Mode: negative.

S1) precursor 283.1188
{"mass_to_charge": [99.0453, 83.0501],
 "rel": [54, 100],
 "ion": ["C5H7O2- (loss of C9H12O4)", "C5H7O-"]}
-> Ion formula C14H19O6-; adduct and structure open. RT 970 s. Energy setting: 30.

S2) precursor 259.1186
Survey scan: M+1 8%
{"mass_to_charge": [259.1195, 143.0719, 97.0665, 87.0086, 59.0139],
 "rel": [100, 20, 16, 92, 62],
 "ion": ["C12H19O6- precursor", "C7H11O3- (loss of C5H8O3)", "C6H9O- (loss of C6H10O5)", "C3H3O3- (loss of C9H16O3)", "C2H3O2-"]}
-> Ion formula C12H19O6-; adduct and structure open. RT 968 s. Energy setting: 30.

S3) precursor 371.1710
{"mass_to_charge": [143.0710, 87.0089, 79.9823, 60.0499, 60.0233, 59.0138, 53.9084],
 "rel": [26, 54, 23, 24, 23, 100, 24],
 "ion": ["C7H11O3-", "C3H3O3-", "", "", "", "C2H3O2-", ""]}
-> Ion formula C18H27O8-; adduct and structure open. RT 964 s. Energy setting: 30.

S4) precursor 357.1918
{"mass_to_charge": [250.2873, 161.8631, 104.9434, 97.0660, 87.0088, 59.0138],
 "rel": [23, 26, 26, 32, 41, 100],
 "ion": ["", "", "", "C6H9O-", "C3H3O3-", "C2H3O2-"]}
-> Ion formula C18H29O7-; adduct and structure open. RT 968 s. Energy setting: 30.

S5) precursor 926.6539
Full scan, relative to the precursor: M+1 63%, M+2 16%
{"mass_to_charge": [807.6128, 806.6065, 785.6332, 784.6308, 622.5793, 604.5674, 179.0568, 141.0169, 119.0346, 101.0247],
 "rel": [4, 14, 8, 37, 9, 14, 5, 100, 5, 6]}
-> Not annotated. RT 964 s. Energy setting: 30.

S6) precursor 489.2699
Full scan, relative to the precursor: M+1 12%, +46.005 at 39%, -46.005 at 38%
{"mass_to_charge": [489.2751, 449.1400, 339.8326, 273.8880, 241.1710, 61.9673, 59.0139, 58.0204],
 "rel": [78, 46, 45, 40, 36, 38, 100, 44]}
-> Not annotated. RT 969 s. Energy setting: 30.

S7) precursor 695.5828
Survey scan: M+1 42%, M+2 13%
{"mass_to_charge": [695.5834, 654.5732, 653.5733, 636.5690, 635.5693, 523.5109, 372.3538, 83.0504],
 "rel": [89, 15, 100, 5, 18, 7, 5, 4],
 "ion": ["C42H79O7- precursor", "", "C40H77O6- (loss of C2H2O)", "", "", "C34H67O3- (loss of C8H12O4)", "", "C5H7O-"]}
-> Likely formula C42H80O7 ([M-H]-, ion C42H79O7-). RT 965 s. Energy setting: 30.

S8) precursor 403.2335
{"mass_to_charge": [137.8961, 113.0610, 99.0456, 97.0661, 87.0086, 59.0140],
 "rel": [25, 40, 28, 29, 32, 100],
 "ion": ["", "C6H9O2-", "C5H7O2-", "C6H9O-", "C3H3O3-", "C2H3O2-"]}
-> Ion formula C20H35O8-; adduct and structure open. RT 966 s. Energy setting: 30.

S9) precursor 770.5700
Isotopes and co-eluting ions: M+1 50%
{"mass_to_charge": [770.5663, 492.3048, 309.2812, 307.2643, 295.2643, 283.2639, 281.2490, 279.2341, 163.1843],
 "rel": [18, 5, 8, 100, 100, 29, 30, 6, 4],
 "ion": ["C43H81NO8P- precursor", "", "", "C20H35O2-", "C19H35O2-", "C18H35O2-", "C18H33O2-", "", ""]}
-> Likely formula C43H82NO8P ([M-H]-, ion C43H81NO8P-). RT 968 s. Energy setting: 30.

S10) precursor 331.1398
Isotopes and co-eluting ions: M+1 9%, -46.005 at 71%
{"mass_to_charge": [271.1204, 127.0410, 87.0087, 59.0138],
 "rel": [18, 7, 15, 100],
 "ion": ["", "C6H7O3-", "C3H3O3-", "C2H3O2-"]}
-> Ion formula C15H23O8-; adduct and structure open. RT 970 s. Energy setting: 30.

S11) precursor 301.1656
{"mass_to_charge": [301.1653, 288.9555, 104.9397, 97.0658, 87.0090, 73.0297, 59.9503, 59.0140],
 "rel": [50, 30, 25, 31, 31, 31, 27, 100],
 "ion": ["C15H25O6- precursor", "", "", "C6H9O-", "C3H3O3-", "C3H5O2-", "", "C2H3O2-"]}
-> Ion formula C15H25O6-; adduct and structure open. RT 967 s. Energy setting: 30.

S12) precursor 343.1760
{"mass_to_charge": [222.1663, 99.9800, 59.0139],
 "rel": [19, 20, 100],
 "ion": ["", "C3O4-•", "C2H3O2-"]}
-> Ion formula C17H27O7-; adduct and structure open. RT 964 s. Energy setting: 30.

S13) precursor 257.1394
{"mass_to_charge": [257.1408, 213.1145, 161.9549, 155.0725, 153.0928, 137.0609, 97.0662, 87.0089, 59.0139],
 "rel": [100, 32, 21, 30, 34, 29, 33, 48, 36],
 "ion": ["C13H21O5- precursor", "", "", "", "C9H13O2- (loss of C4H8O3)", "C8H9O2- (loss of C5H12O3)", "C6H9O- (loss of C7H12O4)", "C3H3O3- (loss of C10H18O2)", "C2H3O2- (loss of C11H18O3)"]}
-> Ion formula C13H21O5-; adduct and structure open. RT 968 s. Energy setting: 30.

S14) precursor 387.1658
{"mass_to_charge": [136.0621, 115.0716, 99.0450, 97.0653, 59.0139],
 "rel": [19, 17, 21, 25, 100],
 "ion": ["", "", "C5H7O2-", "C6H9O-", "C2H3O2-"]}
-> Ion formula C18H27O9-; adduct and structure open. RT 967 s. Energy setting: 30.

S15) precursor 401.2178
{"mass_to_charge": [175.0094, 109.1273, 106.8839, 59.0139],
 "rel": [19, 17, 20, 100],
 "ion": ["", "", "", "C2H3O2-"]}
-> Ion formula C20H33O8-; adduct and structure open. RT 964 s. Energy setting: 30.

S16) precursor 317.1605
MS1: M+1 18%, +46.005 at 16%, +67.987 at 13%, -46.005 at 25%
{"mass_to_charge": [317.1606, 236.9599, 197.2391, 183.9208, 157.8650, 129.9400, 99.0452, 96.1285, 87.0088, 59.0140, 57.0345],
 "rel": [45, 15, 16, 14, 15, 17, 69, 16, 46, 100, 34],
 "ion": ["C15H25O7- precursor", "", "", "", "", "", "C5H7O2-", "", "C3H3O3-", "C2H3O2-", "C3H5O-"]}
-> Ion formula C15H25O7-; adduct and structure open. RT 965 s. Energy setting: 30.

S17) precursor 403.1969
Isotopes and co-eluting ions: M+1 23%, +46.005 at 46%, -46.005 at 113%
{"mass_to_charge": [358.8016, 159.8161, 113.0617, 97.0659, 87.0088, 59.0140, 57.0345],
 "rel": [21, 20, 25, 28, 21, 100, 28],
 "ion": ["", "", "C6H9O2-", "C6H9O-", "C3H3O3-", "C2H3O2-", "C3H5O-"]}
-> Ion formula C19H31O9-; adduct and structure open. RT 969 s. Energy setting: 30.

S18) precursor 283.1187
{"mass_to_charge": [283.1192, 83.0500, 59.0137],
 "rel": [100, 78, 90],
 "ion": ["C14H19O6- precursor", "C5H7O-", "C2H3O2-"]}
-> Ion formula C14H19O6-; adduct and structure open. RT 964 s. Energy setting: 30.

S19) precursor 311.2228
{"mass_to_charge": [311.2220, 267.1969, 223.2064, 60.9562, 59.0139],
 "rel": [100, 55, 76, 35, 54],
 "ion": ["C18H31O4- precursor", "C16H27O3- (loss of C2H4O)", "C15H27O- (loss of C3H4O3)", "", "C2H3O2-"]}
-> Ion formula C18H31O4-; adduct and structure open. RT 964 s. Energy setting: 30.

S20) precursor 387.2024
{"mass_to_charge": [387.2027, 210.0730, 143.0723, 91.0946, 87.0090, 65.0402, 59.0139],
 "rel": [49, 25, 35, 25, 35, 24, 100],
 "ion": ["C19H31O8- precursor", "", "C7H11O3-", "", "C3H3O3-", "C5H5-", "C2H3O2-"]}
-> Ion formula C19H31O8-; adduct and structure open. RT 968 s. Energy setting: 30.

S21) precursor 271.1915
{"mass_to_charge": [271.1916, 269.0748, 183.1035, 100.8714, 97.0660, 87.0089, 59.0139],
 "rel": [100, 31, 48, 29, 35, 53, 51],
 "ion": ["C15H27O4- precursor", "", "C10H15O3- (loss of C5H12O)", "", "C6H9O- (loss of C9H18O3)", "C3H3O3- (loss of C12H24O)", "C2H3O2-"]}
-> Ion formula C15H27O4-; adduct and structure open. RT 965 s. Energy setting: 30.

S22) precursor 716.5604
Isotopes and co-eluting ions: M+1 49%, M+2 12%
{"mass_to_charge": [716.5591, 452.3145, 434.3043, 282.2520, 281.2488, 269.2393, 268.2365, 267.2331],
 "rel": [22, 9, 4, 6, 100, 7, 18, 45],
 "ion": ["C40H79NO7P- precursor", "C22H47NO6P-", "C22H45NO5P-", "", "C18H33O2-", "", "", "C17H31O2-"]}
-> Likely formula C40H80NO7P ([M-H]-, ion C40H79NO7P-). RT 970 s. Energy setting: 30.

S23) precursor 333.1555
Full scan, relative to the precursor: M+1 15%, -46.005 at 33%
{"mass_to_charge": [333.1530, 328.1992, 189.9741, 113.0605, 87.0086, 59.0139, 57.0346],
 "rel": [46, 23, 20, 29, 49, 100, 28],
 "ion": ["C15H25O8- precursor", "", "", "C6H9O2-", "C3H3O3-", "C2H3O2-", "C3H5O-"]}
-> Ion formula C15H25O8-; adduct and structure open. RT 970 s. Energy setting: 30.

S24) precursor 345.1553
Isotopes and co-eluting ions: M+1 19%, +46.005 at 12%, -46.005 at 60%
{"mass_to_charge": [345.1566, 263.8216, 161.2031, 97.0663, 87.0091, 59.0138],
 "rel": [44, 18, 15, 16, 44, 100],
 "ion": ["C16H25O8- precursor", "", "", "C6H9O-", "C3H3O3-", "C2H3O2-"]}
-> Best ion formula, uncertain: C16H25O8-. RT 968 s. Energy setting: 30.

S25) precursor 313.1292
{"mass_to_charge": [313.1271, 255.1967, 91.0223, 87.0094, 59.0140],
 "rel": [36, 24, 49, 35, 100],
 "ion": ["C15H21O7- precursor", "", "", "C3H3O3-", "C2H3O2-"]}
-> Ion formula C15H21O7-; adduct and structure open. This ion alone may not settle the call. RT 964 s. Energy setting: 30.

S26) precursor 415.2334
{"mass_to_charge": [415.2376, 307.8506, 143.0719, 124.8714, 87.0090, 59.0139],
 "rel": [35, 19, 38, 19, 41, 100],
 "ion": ["C21H35O8- precursor", "", "C7H11O3-", "", "C3H3O3-", "C2H3O2-"]}
-> Ion formula C21H35O8-; adduct and structure open. RT 963 s. Energy setting: 30.

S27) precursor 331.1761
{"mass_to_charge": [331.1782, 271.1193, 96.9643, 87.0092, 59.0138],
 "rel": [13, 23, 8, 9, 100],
 "ion": ["C16H27O7- precursor", "C13H19O6- (loss of C3H8O)", "", "C3H3O3-", "C2H3O2-"]}
-> Ion formula C16H27O7-; adduct and structure open. RT 965 s. Energy setting: 30.

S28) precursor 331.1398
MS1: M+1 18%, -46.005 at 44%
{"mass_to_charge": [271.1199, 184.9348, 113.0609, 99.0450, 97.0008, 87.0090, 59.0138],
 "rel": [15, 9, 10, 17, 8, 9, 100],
 "ion": ["", "", "C6H9O2-", "C5H7O2-", "", "C3H3O3-", "C2H3O2-"]}
-> Ion formula C15H23O8-; adduct and structure open. RT 964 s. Energy setting: 30.

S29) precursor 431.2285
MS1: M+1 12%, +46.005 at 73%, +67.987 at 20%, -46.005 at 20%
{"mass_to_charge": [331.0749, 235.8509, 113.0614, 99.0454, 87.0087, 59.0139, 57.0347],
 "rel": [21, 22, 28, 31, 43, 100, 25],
 "ion": ["", "", "C6H9O2-", "C5H7O2-", "C3H3O3-", "C2H3O2-", "C3H5O-"]}
-> Ion formula C21H35O9-; adduct and structure open. RT 967 s. Energy setting: 30.

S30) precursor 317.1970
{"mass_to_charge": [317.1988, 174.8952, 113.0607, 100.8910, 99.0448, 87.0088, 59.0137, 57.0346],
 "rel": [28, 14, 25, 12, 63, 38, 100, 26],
 "ion": ["C16H29O6- precursor", "", "C6H9O2-", "", "C5H7O2-", "C3H3O3-", "C2H3O2-", "C3H5O-"]}
-> Ion formula C16H29O6-; adduct and structure open. RT 969 s. Energy setting: 30.

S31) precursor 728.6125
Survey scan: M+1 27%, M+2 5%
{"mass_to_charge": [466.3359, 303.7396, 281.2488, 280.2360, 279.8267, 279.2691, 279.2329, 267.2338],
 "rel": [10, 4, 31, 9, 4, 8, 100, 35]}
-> No confident match or formula. RT 965 s. Energy setting: 30.

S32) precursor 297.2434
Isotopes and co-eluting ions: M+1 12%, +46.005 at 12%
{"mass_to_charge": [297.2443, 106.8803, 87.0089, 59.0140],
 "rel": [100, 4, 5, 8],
 "ion": ["C18H33O3- precursor", "", "C3H3O3-", "C2H3O2-"]}
-> Ion formula C18H33O3-; adduct and structure open. RT 970 s. Energy setting: 30.

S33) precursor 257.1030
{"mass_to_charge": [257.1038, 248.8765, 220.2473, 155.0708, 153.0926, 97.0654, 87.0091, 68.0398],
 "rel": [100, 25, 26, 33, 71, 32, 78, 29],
 "ion": ["C12H17O6- precursor", "", "", "C8H11O3- (loss of C4H6O3)", "C9H13O2- (loss of C3H4O4)", "C6H9O- (loss of C6H8O5)", "C3H3O3- (loss of C9H14O3)", ""]}
-> Ion formula C12H17O6-; adduct and structure open. RT 965 s. Energy setting: 30.

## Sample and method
Source: Caenorhabditis elegans
MS platform: Thermo Orbitrap ID-X Tribrid
This injection: medium: NGM plates with OP50, 51 mM NaCl; method: negative mode lipidomics, C18; material: whole worms (day 1 adults); genotype: osm-8(dr170) mutant; time: day 1 adult; sample source: C.Elegans tissue
Project: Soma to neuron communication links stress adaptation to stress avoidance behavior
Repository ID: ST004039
